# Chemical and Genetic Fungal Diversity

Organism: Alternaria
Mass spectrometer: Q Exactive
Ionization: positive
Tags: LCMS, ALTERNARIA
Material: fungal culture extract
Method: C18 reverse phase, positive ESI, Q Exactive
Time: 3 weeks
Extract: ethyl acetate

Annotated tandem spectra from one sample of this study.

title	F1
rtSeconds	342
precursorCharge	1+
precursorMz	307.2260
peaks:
67.0542, 66 <C5H7+>;
79.0540, 41 <C6H7+>;
81.0697, 100 <C6H9+>;
91.0540, 59 <C7H7+>;
93.0697, 77 <C7H9+>;
95.0853, 64 <C7H11+>;
101.0595, 55 <C5H9O2+>;
105.0696, 60 <C8H9+>;
107.0853, 57 <C8H11+>;
109.1009, 44 <C8H13+>;
119.0853, 67 <C9H11+>;
121.1009, 74;
123.1165, 49 <C9H15+>;
129.0543, 47 <C6H9O3+>;
131.0852, 37 <C10H11+>;
133.1008, 85 <C10H13+>;
135.0802, 34 <C9H11O+>;
137.0594, 41 <C8H9O2+>;
147.1164, 71 <C11H15+>;
159.1164, 35 <C12H15+>;
161.1320, 48 <C12H17+>;
163.1476, 32 <C12H19+>;
173.1321, 40 <C13H17+>;
215.1788, 41 <C16H23+>;
239.1788, 50 <C18H23+>;
257.1893, 49 <C18H25O+>;
275.1999, 45 <C18H27O2+>;
289.2152, 91 <C19H29O2+>
//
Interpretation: Composition C19H31O3+; not identified further.

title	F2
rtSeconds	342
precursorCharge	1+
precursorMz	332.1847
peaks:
71.0854, 16 <C5H11+>;
81.0697, 13 <C6H9+>;
84.0442, 15 <C4H6NO+>;
95.0853, 11 <C7H11+>;
102.0547, 18 <C4H8NO2+>;
105.0695, 6 <C8H9+>;
107.0853, 15 <C8H11+>;
121.1009, 7;
126.0184, 7 <C5H4NO3+>;
133.1009, 7 <C10H13+>;
135.1165, 14 <C10H15+>;
144.0651, 12 <C6H10NO3+>;
147.1164, 14 <C11H15+>;
149.1321, 7 <C11H17+>;
152.0338, 41 <C7H6NO3+>;
161.0957, 7 <C11H13O+>;
161.1320, 12 <C12H17+>;
163.1477, 78 <C12H19+>;
164.1512, 6;
170.0443, 21 <C7H8NO4+>;
188.0549, 74;
189.0906, 6 <C12H13O2+>;
189.1268, 11 <C13H17O+>;
288.1588, 7 <C17H22NO3+>;
304.1898, 48 <C18H26NO3+>;
305.1934, 6;
314.1745, 15 <C19H24NO3+>;
332.1849, 100 <C19H26NO4+ precursor>
//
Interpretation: Composition C19H26NO4+; not identified further.

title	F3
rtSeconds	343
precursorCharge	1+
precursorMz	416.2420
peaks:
74.0599, 5 <C3H8NO+>;
81.0697, 3;
102.0547, 7 <C4H8NO2+>;
105.0696, 3;
119.0853, 100 <C9H11+>;
120.0652, 12 <C4H10NO3+>;
120.0885, 20;
135.0438, 7 <C8H7O2+>;
135.0801, 3;
152.0339, 3;
157.1007, 3;
159.1165, 4;
161.1321, 3;
173.1320, 4;
188.0549, 6 <C7H10NO5+>;
197.1321, 3;
210.1120, 4;
213.1632, 6 <C16H21+>;
229.1943, 3;
251.1788, 6 <C19H23+>;
253.1945, 4;
269.1895, 4 <C19H25O+>;
271.2050, 15 <C19H27O+>;
279.1737, 4;
297.1841, 4 <C20H25O2+>;
370.2366, 4;
398.2308, 7 <C24H32NO4+>;
416.2420, 6 <C24H34NO5+ precursor>
//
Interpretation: Likely formula C24H33NO5 ([M+H]+, ion C24H34NO5+).

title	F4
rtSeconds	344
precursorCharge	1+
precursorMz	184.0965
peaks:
72.0807, 2 <C4H10N+>;
79.0541, 1;
81.0697, 3 <C6H9+>;
83.0489, 2 <C5H7O+>;
93.0697, 3 <C7H9+>;
97.0646, 3 <C6H9O+>;
107.0853, 2 <C8H11+>;
111.0801, 3 <C7H11O+>;
121.0645, 3 <C8H9O+>;
121.1008, 3;
124.0755, 2 <C7H10NO+>;
125.0234, 1;
125.0594, 27 <C7H9O2+>;
126.0629, 1;
135.0801, 1;
139.0751, 38 <C8H11O2+>;
140.0784, 2;
141.0542, 7 <C7H9O3+>;
142.0490, 3 <C6H8NO3+>;
142.0859, 4 <C7H12NO2+>;
149.0593, 1;
157.0856, 5 <C8H13O3+>;
165.0907, 1;
166.0857, 9 <C9H12NO2+>;
167.0699, 22 <C9H11O3+>;
167.1058, 2;
168.0732, 1;
184.0964, 100 <C9H14NO3+ precursor>
//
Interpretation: Likely formula C9H13NO3 ([M+H]+, ion C9H14NO3+).
Possible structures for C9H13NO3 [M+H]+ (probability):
- 3-Aipta, CC(=O)C1=C(O)C(C(C)C)NC1=O 0.15
- not listed 0.85

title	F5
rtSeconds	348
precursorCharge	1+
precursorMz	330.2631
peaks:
55.0544, 25 <C4H7+>;
67.0542, 74 <C5H7+>;
69.0698, 49 <C5H9+>;
79.0541, 30 <C6H7+>;
81.0697, 100 <C6H9+>;
83.0853, 37 <C6H11+>;
93.0697, 60 <C7H9+>;
95.0853, 63 <C7H11+>;
97.1010, 25 <C7H13+>;
105.0697, 26 <C8H9+>;
107.0853, 40 <C8H11+>;
109.1010, 87 <C8H13+>;
119.0853, 34 <C9H11+>;
121.1010, 41;
123.1165, 65 <C9H15+>;
133.1009, 29 <C10H13+>;
135.1165, 31 <C10H15+>;
139.1114, 47 <C9H15O+>;
147.1165, 30 <C11H15+>;
155.1063, 31 <C9H15O2+>;
161.1321, 25 <C12H17+>;
173.1171, 69 <C9H17O3+>;
188.0551, 25;
277.2158, 86 <C18H29O2+>;
293.1921, 25;
295.2279, 45;
311.2025, 34;
313.2154, 25
//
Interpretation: Likely formula C18H32O4 ([M+NH4]+, ion C18H36NO4+).

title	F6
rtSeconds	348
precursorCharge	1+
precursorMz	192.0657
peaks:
57.0701, 1;
79.0541, 1;
91.0540, 1;
93.0697, 1;
98.0234, 1;
107.0853, 1;
118.9707, 1;
119.0855, 1;
121.1010, 2;
131.0853, 1;
132.9861, 1;
133.1010, 2;
135.0801, 1;
135.1166, 2;
135.9971, 3;
145.1009, 1;
146.0599, 1;
147.1167, 1;
150.0546, 2;
174.0546, 75 <C10H8NO2+>;
175.0581, 4;
192.0644, 100 <C10H10NO3+ precursor>
//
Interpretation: Composition C10H10NO3+; not identified further.

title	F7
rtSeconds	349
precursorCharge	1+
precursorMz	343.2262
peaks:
62.0601, 17;
67.0542, 12 <C5H7+>;
81.0334, 7 <C5H5O+>;
81.0698, 11 <C6H9+>;
95.0489, 61 <C6H7O+>;
95.0854, 12 <C7H11+>;
105.0697, 13 <C8H9+>;
107.0853, 8 <C8H11+>;
109.1010, 59 <C8H13+>;
119.0853, 22 <C9H11+>;
121.1009, 7;
123.0438, 59 <C7H7O2+>;
125.0594, 15 <C7H9O2+>;
133.1009, 16 <C10H13+>;
145.1009, 27 <C11H13+>;
147.1165, 23 <C11H15+>;
155.0700, 37 <C8H11O3+>;
159.1165, 8 <C12H15+>;
187.1478, 36 <C14H19+>;
189.1634, 68 <C14H21+>;
199.1478, 7 <C15H19+>;
201.1634, 11 <C15H21+>;
235.1317, 10 <C14H19O3+>;
283.2051, 10 <C20H27O+>;
293.1893, 18 <C21H25O+>;
311.1999, 17 <C21H27O2+>;
325.2148, 13 <C22H29O2+>;
343.2259, 100 <C22H31O3+ precursor>
//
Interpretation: Composition C22H31O3+; not identified further.

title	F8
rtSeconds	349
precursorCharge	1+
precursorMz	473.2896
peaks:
59.0605, 51;
69.0698, 22 <C5H9+>;
71.0854, 35 <C5H11+>;
81.0698, 33 <C6H9+>;
83.0853, 20 <C6H11+>;
85.0647, 20 <C5H9O+>;
93.0697, 17 <C7H9+>;
95.0854, 37 <C7H11+>;
97.0646, 23 <C6H9O+>;
99.0803, 29 <C6H11O+>;
107.0853, 27 <C8H11+>;
109.0646, 16 <C7H9O+>;
109.1010, 22 <C8H13+>;
119.0853, 20 <C9H11+>;
121.0646, 16 <C8H9O+>;
121.1010, 24;
123.1166, 23 <C9H15+>;
139.1114, 15 <C9H15O+>;
165.1271, 33 <C11H17O+>;
189.0908, 17 <C12H13O2+>;
203.1064, 17 <C13H15O2+>;
329.2106, 16 <C21H29O3+>;
341.2103, 20 <C22H29O3+>;
419.2583, 20 <C28H35O3+>;
437.2674, 100 <C28H37O4+>;
438.2699, 22;
455.2769, 57 <C28H39O5+>;
473.2877, 78 <C28H41O6+ precursor>
//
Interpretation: Composition C28H41O6+; not identified further.
